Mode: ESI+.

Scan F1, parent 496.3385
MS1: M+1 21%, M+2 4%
m/z 104.099 | 210; 104.106 | 936 (C5H14NO+); 105.115 | 38; 106.112 | 55; 124.982 | 55; 125.003 | 160; 163.007 | 31; 166.061 | 55 (C5H13NO3P+); 166.074 | 48; 184.074 | 1000; 184.841 | 23; 185.071 | 25; 185.079 | 35; 213.164 | 23; 240.101 | 25; 437.329 | 23; 478.356 | 27; 496.346 | 192 (C24H51NO7P+ (precursor))
Interpretation: lysophosphatidylcholine; LPC 16:0; C24H50NO7P; [M+H]+. It comes off at 116 s. Collision energy 20.

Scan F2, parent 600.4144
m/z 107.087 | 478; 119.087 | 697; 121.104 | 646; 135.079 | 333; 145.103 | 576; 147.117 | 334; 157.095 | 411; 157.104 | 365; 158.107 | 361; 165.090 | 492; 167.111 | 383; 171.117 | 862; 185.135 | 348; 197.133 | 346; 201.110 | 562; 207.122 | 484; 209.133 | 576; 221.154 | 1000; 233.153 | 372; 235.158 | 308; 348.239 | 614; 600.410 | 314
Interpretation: Unassigned. It comes off at 158 s. Collision energy 20.

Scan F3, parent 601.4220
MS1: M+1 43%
m/z 105.073 | 180; 107.087 | 232 (C8H11+); 109.104 | 139; 119.087 | 358 (C9H11+); 121.103 | 314; 131.088 | 206; 133.102 | 229 (C10H13+); 143.085 | 139 (C11H11+); 145.102 | 375 (C11H13+); 157.101 | 336 (C12H13+); 159.118 | 382 (C12H15+); 165.091 | 385 (C10H13O2+); 167.101 | 151; 169.103 | 176 (C13H13+); 171.120 | 202; 173.132 | 145 (C13H17+); 197.131 | 253 (C15H17+); 203.141 | 218 (C14H19O+); 209.131 | 202 (C16H17+); 211.150 | 145 (C16H19+); 221.154 | 1000 (C14H21O2+); 222.155 | 152
Interpretation: Ion formula C40H57O4+; adduct and structure open. Class: Prenol lipids. It comes off at 163 s. Collision energy 20.

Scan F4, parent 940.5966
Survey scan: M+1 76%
m/z 149.126 | 74; 159.114 | 69; 163.059 | 104 (C6H11O5+); 187.143 | 100; 260.213 | 76; 261.226 | 188; 321.242 | 625 (C20H33O3+); 321.254 | 195; 322.238 | 194 (C19H32NO3+); 333.238 | 76; 335.235 | 79 (C24H31O+); 335.259 | 474 (C21H35O3+); 336.263 | 171; 491.362 | 85; 556.184 | 79; 557.217 | 161; 581.467 | 243 (C31H65O9+); 599.468 | 1000 (C38H63O5+); 600.471 | 707; 629.228 | 194; 630.232 | 122; 631.232 | 78
Interpretation: Level 3: DGDG 17:3_18:3 | C50H82O15 | [M+NH4]+. It comes off at 203 s. Collision energy 20.

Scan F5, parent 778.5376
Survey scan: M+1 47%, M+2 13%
m/z 184.074 | 1000 (C5H15NO4P+); 184.110 | 30; 185.076 | 55; 778.536 | 191 (C44H77NO8P+ (precursor))
Interpretation: phosphatidylcholine; PC 36:6; C44H76NO8P; [M+H]+. It comes off at 216 s. Collision energy 20.

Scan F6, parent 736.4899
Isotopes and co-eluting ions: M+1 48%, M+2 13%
m/z 107.087 | 35; 119.086 | 23; 121.101 | 66; 133.102 | 20; 135.118 | 51 (C10H15+); 261.219 | 26; 335.259 | 28; 595.470 | 1000; 596.474 | 441; 597.480 | 100; 736.486 | 44 (C41H71NO8P+ (precursor))
Interpretation: Fragments are those of a phosphatidylethanolamine. Mass fits PE 36:6, C41H70NO8P, as [M+H]+. Sum composition; the individual chains are not resolved. It comes off at 218 s. Collision energy 20.

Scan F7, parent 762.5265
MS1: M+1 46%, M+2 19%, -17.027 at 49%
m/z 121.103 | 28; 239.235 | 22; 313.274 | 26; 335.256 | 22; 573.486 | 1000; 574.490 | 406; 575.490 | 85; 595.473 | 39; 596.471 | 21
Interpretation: PG 34:3, C40H73O10P, [M+NH4]+; phosphatidylglycerol (or its isomer BMP) by its class-specific fragments. It comes off at 219 s. Collision energy 20.

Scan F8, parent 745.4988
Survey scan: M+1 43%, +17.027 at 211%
m/z 121.101 | 52; 135.120 | 38; 239.237 | 28; 261.218 | 25; 313.276 | 39; 335.245 | 31; 335.259 | 27; 573.489 | 1000 (C37H65O4+); 574.492 | 399; 575.477 | 23; 575.505 | 49 (C37H67O4+); 575.536 | 27
Interpretation: Ion C40H74O10P+, likely [M+H]+ of C40H73O10P; structure open. Class: Glycerophospholipids. It comes off at 221 s. Collision energy 20.

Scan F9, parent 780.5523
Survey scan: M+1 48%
m/z 184.074 | 1000 (C5H15NO4P+); 185.077 | 63; 780.549 | 228 (C44H79NO8P+ (precursor))
Interpretation: Ion C44H79NO8P+, likely [M+H]+ of C44H78NO8P; structure open. Class: Glycerophospholipids. It comes off at 230 s. Collision energy 20.

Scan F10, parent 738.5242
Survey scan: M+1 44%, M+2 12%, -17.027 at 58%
m/z 239.238 | 21; 311.263 | 21; 313.270 | 22; 549.487 | 1000 (C35H65O4+); 550.492 | 409; 551.490 | 51; 597.489 | 57 (C32H70O7P+)
Interpretation: Formula only (level 4): ion C38H77NO10P+; adduct uncertain. It comes off at 234 s. Collision energy 20.

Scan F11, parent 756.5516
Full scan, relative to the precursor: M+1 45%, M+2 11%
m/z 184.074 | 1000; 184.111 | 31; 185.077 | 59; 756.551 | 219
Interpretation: Level 3: PC 34:3 | C42H78NO8P | [M+H]+. It comes off at 237 s. Collision energy 20.

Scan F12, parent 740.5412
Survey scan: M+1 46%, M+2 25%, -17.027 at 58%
m/z 109.103 | 35; 170.058 | 76 (C4H13NO4P+); 239.236 | 49 (C16H31O+); 313.271 | 43 (C19H37O3+); 314.260 | 21; 551.502 | 1000 (C35H67O4+); 552.505 | 375; 553.509 | 77; 573.485 | 270; 574.492 | 80 (C33H69NO4P+)
Interpretation: Fragments are those of a phosphatidylglycerol (or its isomer BMP). Mass fits PG 32:0, C38H75O10P, as [M+NH4]+. Sum composition; the individual chains are not resolved. It comes off at 239 s. Collision energy 20.

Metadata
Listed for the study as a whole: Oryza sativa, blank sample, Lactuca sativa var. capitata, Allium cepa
Acquired on: Waters Xevo G2 Q-Tof
Sample metadata: tissue: leaf, stem; growth med: soil (promix and vermiculite); organism: Momordica charantia var. pavel; cultivar: Hakujugemu
Study: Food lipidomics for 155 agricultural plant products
